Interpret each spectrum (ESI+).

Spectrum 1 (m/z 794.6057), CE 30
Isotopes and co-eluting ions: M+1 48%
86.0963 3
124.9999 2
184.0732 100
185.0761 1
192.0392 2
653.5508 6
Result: Lipid: PC O-38:5 (C46H84NO7P, [M+H]+). RT 816 s.
Peak formulas, by exact mass: m/z 184.0732 C5H15NO4P+; m/z 653.5508 C43H73O4+

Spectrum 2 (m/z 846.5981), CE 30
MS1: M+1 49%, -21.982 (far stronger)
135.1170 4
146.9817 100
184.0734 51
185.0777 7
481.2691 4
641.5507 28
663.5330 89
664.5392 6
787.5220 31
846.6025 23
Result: Ion formula probably C47H86NNaO8P+. RT 817 s.
Peak formulas, by exact mass: m/z 146.9817 C2H5NaO4P+; m/z 641.5507 C42H73O4+; m/z 787.5220 C44H77NaO8P+; m/z 846.6025 precursor

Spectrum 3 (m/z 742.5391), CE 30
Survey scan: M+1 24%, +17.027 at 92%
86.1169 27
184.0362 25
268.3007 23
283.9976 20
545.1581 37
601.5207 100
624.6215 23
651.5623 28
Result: phosphatidylethanolamine; PE 36:3; C41H76NO8P; [M+H]+. RT 817 s.
Peak formulas, by exact mass: m/z 184.0362 C4H11NO5P+

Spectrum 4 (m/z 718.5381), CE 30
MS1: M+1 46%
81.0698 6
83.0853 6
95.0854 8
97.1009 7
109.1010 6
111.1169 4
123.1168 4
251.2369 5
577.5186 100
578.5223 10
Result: Level 3: PE 34:1 | C39H76NO8P | [M+H]+. RT 818 s.
Peak formulas, by exact mass: m/z 81.0698 C6H9+; m/z 83.0853 C6H11+; m/z 95.0854 C7H11+; m/z 97.1009 C7H13+; m/z 109.1010 C8H13+; m/z 251.2369 C17H31O+; m/z 577.5186 C37H69O4+

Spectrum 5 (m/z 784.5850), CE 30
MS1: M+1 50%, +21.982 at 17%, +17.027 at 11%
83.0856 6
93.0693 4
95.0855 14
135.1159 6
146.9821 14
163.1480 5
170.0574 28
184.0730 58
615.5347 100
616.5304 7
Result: Ion C44H83NO8P+, likely [M+H]+ of C44H82NO8P; structure open. RT 818 s.
Peak formulas, by exact mass: m/z 83.0856 C6H11+; m/z 93.0693 C7H9+; m/z 95.0855 C7H11+; m/z 135.1159 C10H15+; m/z 163.1480 C12H19+; m/z 170.0574 C4H13NO4P+; m/z 184.0730 C5H15NO4P+; m/z 615.5347 C40H71O4+; m/z 616.5304 C39H70NO4+
Candidates for C44H82NO8P [M+H]+, with the chance of each: CCCCCC=CCC=CCCCCCCCC(=O)OCC(COP(=O)(O)OCCN(C)C)OC(=O)CCCCCCCCC=CCCCCCCCC (in silico): 0.10; other: 0.90

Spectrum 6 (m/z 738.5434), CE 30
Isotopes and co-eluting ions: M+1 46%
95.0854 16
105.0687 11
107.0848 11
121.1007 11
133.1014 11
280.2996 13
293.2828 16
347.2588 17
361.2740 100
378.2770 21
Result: Ion formula C42H77NO7P+; adduct and structure open. RT 818 s.
Peak formulas, by exact mass: m/z 95.0854 C7H11+; m/z 105.0687 C8H9+; m/z 107.0848 C8H11+; m/z 121.1007 C9H13+; m/z 133.1014 C10H13+; m/z 280.2996 C19H38N+; m/z 293.2828 C20H37O+; m/z 361.2740 C23H37O3+; m/z 378.2770 C19H41NO4P+

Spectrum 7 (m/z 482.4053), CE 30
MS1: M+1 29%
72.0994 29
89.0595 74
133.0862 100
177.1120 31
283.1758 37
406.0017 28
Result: Ion C25H56NO7+, likely [M+NH4]+ of C25H52O7; structure open. RT 818 s.
Candidates for C25H52O7 [M+NH4]+, with the chance of each: CCCCCCCCCCCCCOCCOCCOCCOCCOCCOCCO: 0.28; CCCCCCCCCCCC(C)OCCOCCOCCOCCOCCOCCO (in silico): 0.06; other: 0.66

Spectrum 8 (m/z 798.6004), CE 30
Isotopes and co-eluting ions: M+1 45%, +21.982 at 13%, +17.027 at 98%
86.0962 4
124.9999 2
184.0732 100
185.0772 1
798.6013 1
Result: Ion formula probably C45H85NO8P+. RT 819 s.
Peak formulas, by exact mass: m/z 184.0732 C5H15NO4P+; m/z 798.6013 precursor

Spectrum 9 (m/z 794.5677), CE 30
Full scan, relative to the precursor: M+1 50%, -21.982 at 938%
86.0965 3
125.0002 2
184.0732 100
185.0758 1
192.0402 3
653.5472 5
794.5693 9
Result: Ion C45H81NO8P+, likely [M+H]+ of C45H80NO8P; structure open. RT 819 s.
Peak formulas, by exact mass: m/z 184.0732 C5H15NO4P+; m/z 794.5693 precursor

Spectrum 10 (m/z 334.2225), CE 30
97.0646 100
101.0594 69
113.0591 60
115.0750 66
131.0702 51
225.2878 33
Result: Ion formula C16H32NO6+; adduct and structure open. RT 820 s.
Peak formulas, by exact mass: m/z 97.0646 C6H9O+; m/z 101.0594 C5H9O2+; m/z 113.0591 C6H9O2+; m/z 115.0750 C6H11O2+; m/z 131.0702 C6H11O3+

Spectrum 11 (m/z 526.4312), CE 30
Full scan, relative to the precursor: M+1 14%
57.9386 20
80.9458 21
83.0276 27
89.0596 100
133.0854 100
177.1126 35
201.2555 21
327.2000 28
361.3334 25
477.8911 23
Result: Ion formula C27H60NO8+; adduct and structure open. Class: Organooxygen compounds. RT 820 s.
Peak formulas, by exact mass: m/z 327.2000 C14H31O8+; m/z 361.3334 C24H43NO+•

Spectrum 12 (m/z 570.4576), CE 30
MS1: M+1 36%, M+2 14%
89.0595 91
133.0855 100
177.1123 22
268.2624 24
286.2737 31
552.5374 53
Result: Ion formula C29H64NO9+; adduct and structure open. Class: Organooxygen compounds. RT 820 s.
Peak formulas, by exact mass: m/z 89.0595 C4H9O2+; m/z 133.0855 C6H13O3+; m/z 177.1123 C8H17O4+; m/z 268.2624 C17H34NO+; m/z 286.2737 C17H36NO2+

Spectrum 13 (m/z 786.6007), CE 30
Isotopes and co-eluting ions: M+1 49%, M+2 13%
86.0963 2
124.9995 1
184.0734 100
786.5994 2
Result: Ion formula C44H85NO8P+; adduct and structure open. RT 821 s.
Peak formulas, by exact mass: m/z 184.0734 C5H15NO4P+; m/z 786.5994 precursor

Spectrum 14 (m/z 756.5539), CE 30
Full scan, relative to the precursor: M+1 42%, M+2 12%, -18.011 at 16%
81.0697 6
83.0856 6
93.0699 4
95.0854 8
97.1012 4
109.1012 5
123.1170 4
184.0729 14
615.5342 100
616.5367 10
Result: Ion formula C42H79NO8P+; adduct and structure open. Class: Glycerophospholipids. RT 821 s.
Peak formulas, by exact mass: m/z 81.0697 C6H9+; m/z 83.0856 C6H11+; m/z 95.0854 C7H11+; m/z 97.1012 C7H13+; m/z 109.1012 C8H13+; m/z 184.0729 C5H15NO4P+; m/z 615.5342 C40H71O4+

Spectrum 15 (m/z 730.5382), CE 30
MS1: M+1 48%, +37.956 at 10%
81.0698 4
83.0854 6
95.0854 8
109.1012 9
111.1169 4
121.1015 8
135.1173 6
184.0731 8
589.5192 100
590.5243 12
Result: Ion formula C40H77NO8P+; adduct and structure open. RT 821 s.
Peak formulas, by exact mass: m/z 81.0698 C6H9+; m/z 83.0854 C6H11+; m/z 95.0854 C7H11+; m/z 109.1012 C8H13+; m/z 121.1015 C9H13+; m/z 135.1173 C10H15+; m/z 184.0731 C5H15NO4P+; m/z 589.5192 C38H69O4+

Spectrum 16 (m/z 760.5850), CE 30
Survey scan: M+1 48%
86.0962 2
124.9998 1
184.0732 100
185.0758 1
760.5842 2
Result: Ion C42H83NO8P+, likely [M+H]+ of C42H82NO8P; structure open. Class: Glycerophospholipids. RT 822 s.
Peak formulas, by exact mass: m/z 184.0732 C5H15NO4P+; m/z 760.5842 precursor

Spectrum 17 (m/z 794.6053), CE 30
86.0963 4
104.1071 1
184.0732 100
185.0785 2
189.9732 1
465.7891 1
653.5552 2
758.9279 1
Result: Ion C46H85NO7P+, likely [M+H]+ of C46H84NO7P; structure open. RT 823 s.
Peak formulas, by exact mass: m/z 184.0732 C5H15NO4P+

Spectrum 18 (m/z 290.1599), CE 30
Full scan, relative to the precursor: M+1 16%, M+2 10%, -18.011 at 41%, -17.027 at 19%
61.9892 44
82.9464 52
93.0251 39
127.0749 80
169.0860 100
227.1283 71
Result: Ion C13H24NO6+, likely [M+NH4]+ of C13H20O6; structure open. RT 823 s.
Peak formulas, by exact mass: m/z 127.0749 C7H11O2+; m/z 169.0860 C9H13O3+; m/z 227.1283 C12H19O4+

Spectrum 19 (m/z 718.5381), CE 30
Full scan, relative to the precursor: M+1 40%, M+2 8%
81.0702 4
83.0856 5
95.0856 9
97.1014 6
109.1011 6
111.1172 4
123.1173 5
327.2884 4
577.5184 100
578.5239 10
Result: phosphatidylethanolamine; PE 34:1; C39H76NO8P; [M+H]+. RT 824 s.
Peak formulas, by exact mass: m/z 81.0702 C6H9+; m/z 83.0856 C6H11+; m/z 95.0856 C7H11+; m/z 97.1014 C7H13+; m/z 109.1011 C8H13+; m/z 123.1173 C9H15+; m/z 577.5184 C37H69O4+

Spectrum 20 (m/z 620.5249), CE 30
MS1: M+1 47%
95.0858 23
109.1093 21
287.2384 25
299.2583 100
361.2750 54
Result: Ion C38H70NO5+, likely [M+NH4]+ of C38H66O5; structure open. RT 825 s.
Peak formulas, by exact mass: m/z 95.0858 C7H11+; m/z 299.2583 C18H35O3+

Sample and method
Sample origin: Caenorhabditis elegans
Instrument: Thermo Orbitrap ID-X Tribrid
Study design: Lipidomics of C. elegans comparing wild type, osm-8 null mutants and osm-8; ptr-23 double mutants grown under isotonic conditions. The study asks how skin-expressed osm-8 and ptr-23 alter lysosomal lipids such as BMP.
Sample metadata: genotype: wild type; medium: NGM plates with OP50, 51 mM NaCl; material: whole worms (day 1 adults); method: positive mode lipidomics, C18; time: day 1 adult
Data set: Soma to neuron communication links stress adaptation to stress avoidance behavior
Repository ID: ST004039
